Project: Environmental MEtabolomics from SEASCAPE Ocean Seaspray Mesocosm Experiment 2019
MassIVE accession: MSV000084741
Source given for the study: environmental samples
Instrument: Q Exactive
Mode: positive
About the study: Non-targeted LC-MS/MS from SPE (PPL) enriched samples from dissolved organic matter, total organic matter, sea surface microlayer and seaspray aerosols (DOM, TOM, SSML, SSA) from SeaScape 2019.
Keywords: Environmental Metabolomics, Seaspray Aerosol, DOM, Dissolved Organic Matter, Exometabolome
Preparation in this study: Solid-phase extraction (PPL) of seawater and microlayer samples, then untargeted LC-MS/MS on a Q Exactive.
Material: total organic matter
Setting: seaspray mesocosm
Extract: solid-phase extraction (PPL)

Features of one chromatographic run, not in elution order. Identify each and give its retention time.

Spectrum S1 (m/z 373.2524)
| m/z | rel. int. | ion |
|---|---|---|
| 69.0698 | 73 | C5H9+ |
| 81.0697 | 83 | C6H9+ |
| 95.0853 | 113 | C7H11+ |
| 105.0698 | 106 | C8H9+ |
| 109.0647 | 127 | C7H9O+ |
| 109.1010 | 67 | C8H13+ |
| 121.1011 | 70 | C9H13+ |
| 123.0805 | 168 | C8H11O+ |
| 137.1323 | 85 | C10H17+ |
| 161.1326 | 78 | C12H17+ |
| 179.0855 | 126 | C14H11+ |
| 179.1429 | 66 | C12H19O+ |
| 193.1010 | 105 | C15H13+ |
| 207.1168 | 144 | C16H15+ |
| 221.0965 | 184 | C16H13O+ |
| 221.1327 | 50 | C17H17+ |
| 233.1329 | 50 | C18H17+ |
| 245.1328 | 55 | C19H17+ |
| 261.1272 | 81 | C19H17O+ |
| 273.1277 | 133 | C20H17O+ |
| 275.1436 | 97 | C20H19O+ (loss of C7H14) |
| 281.1904 | 64 | C20H25O+ (loss of C7H8) |
| 285.1642 | 55 | C22H21+ (loss of C5H12O) |
| 288.1515 | 93 | C21H20O+• |
| 289.1589 | 176 | C21H21O+ (loss of C6H12) |
| 357.2215 | 448 | C26H29O+ (loss of CH4) |
| 358.2285 | 50 | C26H30O+• |
| 373.2527 | 999 | C27H33O+ (precursor) |
Spectrum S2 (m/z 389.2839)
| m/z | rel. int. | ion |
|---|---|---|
| 69.0696 | 49 | C5H9+ |
| 81.0696 | 48 | C6H9+ |
| 83.0853 | 87 | C6H11+ |
| 95.0854 | 59 | C7H11+ |
| 107.0854 | 57 | C8H11+ |
| 109.0646 | 69 | C7H9O+ |
| 109.1010 | 62 | C8H13+ |
| 119.0856 | 57 | C9H11+ |
| 123.0803 | 72 | C8H11O+ |
| 123.1167 | 47 | C9H15+ |
| 175.1481 | 61 | C13H19+ |
| 181.1012 | 98 | C14H13+ |
| 195.1165 | 52 | C15H15+ |
| 209.1328 | 67 | C16H17+ |
| 223.1118 | 137 | C16H15O+ |
| 235.1480 | 68 | C18H19+ |
| 239.1427 | 52 | C17H19O+ |
| 249.1270 | 48 | C18H17O+ |
| 263.1429 | 78 | C19H19O+ |
| 263.1790 | 52 | C20H23+ |
| 265.1596 | 60 |  |
| 275.1425 | 74 | C20H19O+ |
| 287.1789 | 57 | C22H23+ |
| 291.1749 | 50 | C21H23O+ (loss of C7H14) |
| 301.1952 | 62 | C23H25+ (loss of C5H12O) |
| 361.2528 | 58 | C26H33O+ (loss of C2H4) |
| 374.2604 | 189 | C27H34O+• |
| 389.2843 | 999 | C28H37O+ (precursor) |
Spectrum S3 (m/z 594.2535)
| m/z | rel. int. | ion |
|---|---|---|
| 60.0804 | 51 |  |
| 68.9551 | 58 |  |
| 80.9406 | 59 |  |
| 80.9859 | 54 |  |
| 81.0901 | 61 |  |
| 83.9131 | 66 |  |
| 89.0230 | 58 | C3H5O3+ |
| 102.8910 | 61 |  |
| 127.0405 | 59 |  |
| 147.1172 | 75 | C11H15+ |
| 148.0048 | 69 |  |
| 152.1432 | 889 | C10H18N+ |
| 224.2006 | 999 | C14H26NO+ |
| 250.2179 | 177 |  |
| 252.1969 | 147 |  |
| 261.7431 | 70 |  |
| 282.2071 | 91 | C16H28NO3+ |
| 310.2047 | 120 |  |
| 351.0880 | 63 |  |
| 377.2146 | 62 |  |
| 472.7038 | 61 |  |
| 509.2559 | 60 |  |
| 558.4658 | 122 |  |
| 576.4798 | 163 |  |
Spectrum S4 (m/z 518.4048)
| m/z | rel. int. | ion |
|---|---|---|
| 86.0963 | 32 |  |
| 104.1068 | 999 | C5H14NO+ |
| 105.1101 | 48 |  |
| 132.1019 | 269 | C6H14NO2+ |
| 518.4052 | 297 | C28H56NO7+ (precursor) |
Spectrum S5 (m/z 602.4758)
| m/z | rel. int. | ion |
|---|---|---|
| 129.9039 | 21 |  |
| 237.1436 | 21 |  |
| 322.8241 | 20 |  |
| 348.2506 | 102 | C19H35NNaO3+ |
| 362.2664 | 999 | C20H37NNaO3+ |
| 363.2724 | 32 |  |
Spectrum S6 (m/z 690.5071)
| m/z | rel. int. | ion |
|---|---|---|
| 57.0697 | 182 | C4H9+ |
| 67.0540 | 263 | C5H7+ |
| 69.0696 | 326 | C5H9+ |
| 71.0853 | 284 | C5H11+ |
| 81.0697 | 604 | C6H9+ |
| 83.0853 | 526 | C6H11+ |
| 85.1011 | 277 | C6H13+ |
| 93.0700 | 144 | C7H9+ |
| 95.0854 | 999 | C7H11+ |
| 97.1010 | 457 | C7H13+ |
| 107.0860 | 133 | C8H11+ |
| 109.1012 | 475 | C8H13+ |
| 111.1167 | 288 | C8H15+ |
| 121.1012 | 432 | C9H13+ |
| 123.1168 | 377 | C9H15+ |
| 135.1165 | 452 | C10H15+ |
| 137.1329 | 212 | C10H17+ |
| 149.1331 | 184 | C11H17+ |
| 153.1280 | 103 | C10H17O+ |
| 184.0736 | 658 | C5H15NO4P+ |
| 195.0037 | 180 |  |
| 237.2216 | 386 | C16H29O+ |
| 239.2381 | 162 |  |
| 280.2630 | 403 | C18H34NO+ |
| 311.2616 | 156 |  |
| 313.2765 | 215 | C22H35N+• |
| 549.5056 | 382 |  |
| 629.1676 | 85 |  |
Spectrum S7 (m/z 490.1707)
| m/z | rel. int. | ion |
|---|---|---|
| 86.0961 | 43 |  |
| 104.1067 | 999 |  |
| 132.1017 | 303 |  |
| 168.0787 | 42 |  |
| 178.1073 | 103 | C7H16NO4+ |
Spectrum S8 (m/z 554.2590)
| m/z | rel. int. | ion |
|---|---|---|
| 55.0174 | 55 | C3H3O+ |
| 113.0595 | 999 | C6H9O2+ |
| 184.0731 | 75 |  |
Spectrum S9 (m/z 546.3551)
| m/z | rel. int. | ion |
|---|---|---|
| 86.0975 | 62 |  |
| 124.9997 | 45 | C2H6O4P+ |
| 184.0734 | 999 | C5H15NO4P+ |
Spectrum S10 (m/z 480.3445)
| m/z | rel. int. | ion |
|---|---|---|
| 60.0806 | 21 |  |
| 86.0963 | 114 | C5H12N+ |
| 104.1068 | 999 | C5H14NO+ |
| 105.1101 | 47 |  |
| 124.9998 | 100 | C2H6O4P+ |
| 184.0734 | 436 | C5H15NO4P+ |
| 185.0770 | 23 |  |
Spectrum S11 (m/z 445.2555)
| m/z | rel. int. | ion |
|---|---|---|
| 69.0698 | 95 | C5H9+ |
| 81.0700 | 89 | C6H9+ |
| 93.0701 | 100 | C7H9+ |
| 95.0857 | 189 | C7H11+ |
| 97.1011 | 100 | C7H13+ |
| 107.0858 | 112 | C8H11+ |
| 109.1017 | 219 | C8H13+ |
| 119.0855 | 91 | C9H11+ |
| 121.0651 | 132 | C8H9O+ |
| 121.1015 | 144 | C9H13+ |
| 123.1168 | 136 | C9H15+ |
| 133.1011 | 107 | C10H13+ |
| 135.1167 | 123 | C10H15+ |
| 143.0896 | 83 |  |
| 145.1023 | 93 |  |
| 147.1166 | 100 | C11H15+ |
| 157.1023 | 104 |  |
| 159.1164 | 93 | C12H15+ |
| 161.1332 | 119 | C12H17+ |
| 165.0909 | 84 | C10H13O2+ |
| 167.1045 | 116 | C8H16NaO2+ |
| 173.1325 | 86 | C13H17+ |
| 185.1146 | 416 | C8H18NaO3+ |
| 189.0159 | 342 | C8H6NaO4+ |
| 301.1421 | 337 |  |
| 333.1310 | 999 | C16H22NaO6+ |
| 427.3120 | 233 |  |
| 432.0063 | 97 |  |
Spectrum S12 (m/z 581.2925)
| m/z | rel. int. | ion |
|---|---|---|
| 133.1008 | 25 |  |
| 139.0002 | 57 | C4H4NaO4+ |
| 139.0726 | 21 |  |
| 157.0834 | 116 | C6H14NaO3+ |
| 237.0730 | 184 | C10H14NaO5+ |
| 251.1250 | 24 |  |
| 255.0838 | 999 | C10H16NaO6+ |
| 295.1164 | 22 |  |
| 349.1983 | 190 | C18H30NaO5+ |
| 353.0841 | 337 | C14H18NaO9+ |
| 353.1560 | 355 | C16H26NaO7+ |
| 367.2086 | 237 | C18H32NaO6+ |
| 371.1678 | 214 | C16H28NaO8+ |
| 465.2094 | 342 | C22H34NaO9+ |
| 469.1675 | 219 | C20H30NaO11+ |
Spectrum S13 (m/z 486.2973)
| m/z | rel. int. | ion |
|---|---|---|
| 67.0541 | 264 | C5H7+ |
| 69.0696 | 160 | C5H9+ |
| 79.0540 | 358 | C6H7+ |
| 81.0696 | 460 | C6H9+ |
| 91.0540 | 426 | C7H7+ |
| 93.0697 | 469 | C7H9+ |
| 95.0853 | 532 | C7H11+ |
| 97.0643 | 139 | C6H9O+ |
| 105.0697 | 400 | C8H9+ |
| 107.0853 | 295 | C8H11+ |
| 109.1009 | 197 | C8H13+ |
| 117.0698 | 172 | C9H9+ |
| 119.0854 | 562 | C9H11+ |
| 121.1012 | 346 | C9H13+ |
| 126.0315 | 159 | C2H9NO3P+ |
| 129.0546 | 417 | C6H9O3+ |
| 131.0854 | 271 | C10H11+ |
| 133.1012 | 496 | C10H13+ |
| 135.1164 | 168 | C10H15+ |
| 143.0853 | 120 | C11H11+ |
| 145.1012 | 160 | C11H13+ |
| 147.1168 | 214 | C11H15+ |
| 157.1009 | 162 | C12H13+ |
| 164.0472 | 134 | C5H11NO3P+ |
| 171.1167 | 156 | C13H15+ |
| 182.0577 | 999 | C5H13NO4P+ |
| 203.1791 | 367 | C15H23+ |
| 361.2737 | 499 | C23H37O3+ |
Spectrum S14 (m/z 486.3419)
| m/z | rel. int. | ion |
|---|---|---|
| 57.0697 | 21 |  |
| 59.0489 | 83 | C3H7O+ |
| 71.0853 | 123 | C5H11+ |
| 85.1010 | 96 | C6H13+ |
| 87.0438 | 34 |  |
| 117.0545 | 999 | C5H9O3+ |
| 121.0646 | 163 | C8H9O+ |
| 135.0803 | 52 | C9H11O+ |
| 147.0804 | 41 | C10H11O+ |
| 161.0808 | 36 |  |
| 163.1115 | 33 |  |
| 165.0909 | 69 | C10H13O2+ |
| 247.2056 | 201 | C17H27O+ |
| 291.2317 | 78 | C19H31O2+ |
Spectrum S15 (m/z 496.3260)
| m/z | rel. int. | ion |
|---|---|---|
| 81.0696 | 335 | C6H9+ |
| 95.0852 | 563 | C7H11+ |
| 107.0851 | 461 | C8H11+ |
| 109.1009 | 350 | C8H13+ |
| 118.0496 | 520 | C4H8NO3+ |
| 119.0851 | 331 | C9H11+ |
| 121.1009 | 688 | C9H13+ |
| 123.1169 | 337 | C9H15+ |
| 125.0956 | 319 | C8H13O+ |
| 131.0853 | 287 | C10H11+ |
| 133.1008 | 461 | C10H13+ |
| 135.1166 | 608 | C10H15+ |
| 145.1013 | 430 | C11H13+ |
| 147.1163 | 498 | C11H15+ |
| 149.0958 | 618 | C10H13O+ |
| 149.1322 | 291 | C11H17+ |
| 153.1270 | 655 | C10H17O+ |
| 158.0812 | 292 | C7H12NO3+ |
| 159.1163 | 364 | C12H15+ |
| 161.1321 | 999 | C12H17+ |
| 168.0649 | 483 | C8H10NO3+ |
| 175.1481 | 323 | C13H19+ |
| 185.1321 | 453 | C14H17+ |
| 199.1478 | 354 | C15H19+ |
| 203.1432 | 327 | C14H19O+ |
| 283.2404 | 332 |  |
| 318.2787 | 655 | C21H36NO+ |
| 343.2616 | 429 |  |
Spectrum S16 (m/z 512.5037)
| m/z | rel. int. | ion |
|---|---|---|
| 60.0442 | 36 |  |
| 67.0548 | 22 |  |
| 81.0707 | 48 | C6H9+ |
| 83.0854 | 41 | C6H11+ |
| 95.0853 | 76 | C7H11+ |
| 97.1009 | 27 |  |
| 109.1009 | 53 | C8H13+ |
| 123.1168 | 24 |  |
| 226.2530 | 62 | C15H32N+ |
| 238.2530 | 385 | C16H32N+ |
| 256.2635 | 999 | C16H34NO+ |
| 274.2749 | 29 |  |
| 476.4825 | 48 | C32H62NO+ (loss of 2 H2O) |
| 494.4936 | 229 | C32H64NO2+ (loss of H2O) |
Spectrum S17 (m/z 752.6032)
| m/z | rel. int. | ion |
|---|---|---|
| 73.0281 | 39 |  |
| 81.0695 | 26 |  |
| 86.0962 | 35 |  |
| 104.1068 | 999 | C5H14NO+ |
| 132.1019 | 323 | C6H14NO2+ |
| 178.1075 | 45 | C7H16NO4+ |
| 184.0740 | 33 |  |
| 236.1487 | 92 | C10H22NO5+ |
Spectrum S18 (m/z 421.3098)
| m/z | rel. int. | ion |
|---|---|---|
| 55.0539 | 89 | C4H7+ |
| 69.0696 | 247 | C5H9+ |
| 81.0696 | 106 | C6H9+ |
| 83.0853 | 908 | C6H11+ |
| 95.0851 | 122 | C7H11+ |
| 97.1009 | 194 | C7H13+ |
| 107.0852 | 123 | C8H11+ |
| 109.1011 | 120 | C8H13+ |
| 121.1008 | 88 | C9H13+ |
| 173.0959 | 307 | C12H13O+ |
| 183.1167 | 221 | C14H15+ |
| 197.1328 | 81 | C15H17+ |
| 199.1116 | 980 | C14H15O+ |
| 209.1321 | 90 | C16H17+ |
| 213.1271 | 182 | C15H17O+ |
| 225.1273 | 147 | C16H17O+ |
| 227.1431 | 200 | C16H19O+ |
| 237.1272 | 999 | C17H17O+ |
| 239.1426 | 140 | C17H19O+ |
| 251.1431 | 105 | C18H19O+ |
| 263.1431 | 350 | C19H19O+ |
| 264.1505 | 122 | C19H20O+• |
| 265.1585 | 555 | C19H21O+ |
| 281.1534 | 502 | C19H21O2+ |
| 305.1895 | 93 | C22H25O+ |
| 319.2049 | 170 | C23H27O+ |
| 403.2991 | 358 | C29H39O+ (loss of H2O) |
| 421.3100 | 529 | C29H41O2+ (precursor) |
Spectrum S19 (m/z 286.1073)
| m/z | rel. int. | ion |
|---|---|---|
| 214.0858 | 15 | C13H12NO2+ (loss of C3H4O2) |
| 241.1067 | 21 |  |
| 242.1127 | 22 |  |
| 258.0765 | 28 | C14H12NO4+ (loss of C2H4) |
| 268.0968 | 336 | C16H14NO3+ (loss of H2O) |
| 286.1074 | 999 | C16H16NO4+ (precursor) |
Spectrum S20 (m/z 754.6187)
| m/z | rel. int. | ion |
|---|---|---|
| 86.0965 | 39 |  |
| 95.0856 | 26 |  |
| 104.1068 | 999 | C5H14NO+ |
| 132.1019 | 294 | C6H14NO2+ |
| 178.1079 | 60 | C7H16NO4+ |
| 184.0737 | 45 |  |
| 192.1238 | 20 |  |
| 472.3741 | 54 |  |
| 498.3857 | 25 |  |
Spectrum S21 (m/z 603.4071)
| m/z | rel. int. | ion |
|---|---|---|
| 561.3610 | 999 | C27H54NaO10+ (loss of C3H6) |
| 562.3640 | 289 |  |

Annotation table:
S1 (373.2524): Precursor ion composition C27H33O+; no structure assigned. Retention 21.82 min.
S2 (389.2839): Tentative composition C28H37O+. Another ion of the same compound would help confirm this. Retention 22.32 min.
S3 (594.2535): Ion formula C29H40NO12+; adduct and structure open. Another ion of the same compound would help confirm this. Retention 15.00 min.
S4 (518.4048): Ion formula C28H56NO7+; adduct and structure open. Retention 18.63 min.
S5 (602.4758): C35H65NNaO5+; most likely C35H65NO5 as [M+Na]+. No structure assigned. Retention 24.59 min.
Ranked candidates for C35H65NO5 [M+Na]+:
COC(=O)CNC(=O)CC(CCCCCCCCCCCC(C)C)OC(=O)CCC=CCCCCCCCC(C)C: 13%
2-[9-[(Z)-pentadec-9-enoyl]oxyoctadecanoylamino]acetic acid, CCCCCC=CCCCCCCCC(=O)OC(CCCCCCCCC)CCCCCCCC(=O)NCC(=O)O: 12%
CC(C)CCCCCCCC=CCCC(=O)OC(CCCCCCCCCCCCC(C)C)CC(=O)NCC(=O)O (in silico): 7%
none of these: 68%
S6 (690.5071): [M+H]+ of PC 29:1, C37H72NO8P (rule-based lipid annotation). Retention 24.83 min.
S7 (490.1707): Tentative composition C24H28NO10+. Another ion of the same compound would help confirm this. Retention 17.35 min.
S8 (554.2590): Ion formula C27H40NO11+; adduct and structure open. Retention 17.28 min.
S9 (546.3551): Ion formula C28H53NO7P+; adduct and structure open. Likely class: Glycerophospholipids. Retention 18.14 min.
S10 (480.3445): Ion formula C24H51NO6P+; adduct and structure open. Retention 17.65 min.
S11 (445.2555): C24H38NaO6+; most likely C24H38O6 as [M+Na]+. No structure assigned. Retention 18.96 min.
S12 (581.2925): C28H46NaO11+; most likely C28H46O11 as [M+Na]+. No structure assigned. Retention 19.34 min.
S13 (486.2973): C25H45NO6P+; most likely C25H44NO6P as [M+H]+. No structure assigned. Retention 17.59 min.
S14 (486.3419): Ion formula C26H48NO7+; adduct and structure open. Retention 20.28 min.
S15 (496.3260): Ion formula C27H46NO7+; adduct and structure open. Retention 19.99 min.
S16 (512.5037): C32H66NO3+; most likely C32H65NO3 as [M+H]+. No structure assigned. Retention 22.07 min.
S17 (752.6032): Tentative composition C44H82NO8+. Retention 21.29 min.
S18 (421.3098): Ion formula C29H41O2+; adduct and structure open. Retention 21.23 min.
S19 (286.1073): Ion formula C16H16NO4+; adduct and structure open. Retention 15.62 min.
S20 (754.6187): Tentative composition C44H84NO8+. Retention 21.78 min.
S21 (603.4071): Ion formula C30H60NaO10+; adduct and structure open. Likely class: Organooxygen compounds. Another ion of the same compound would help confirm this. Retention 18.53 min.
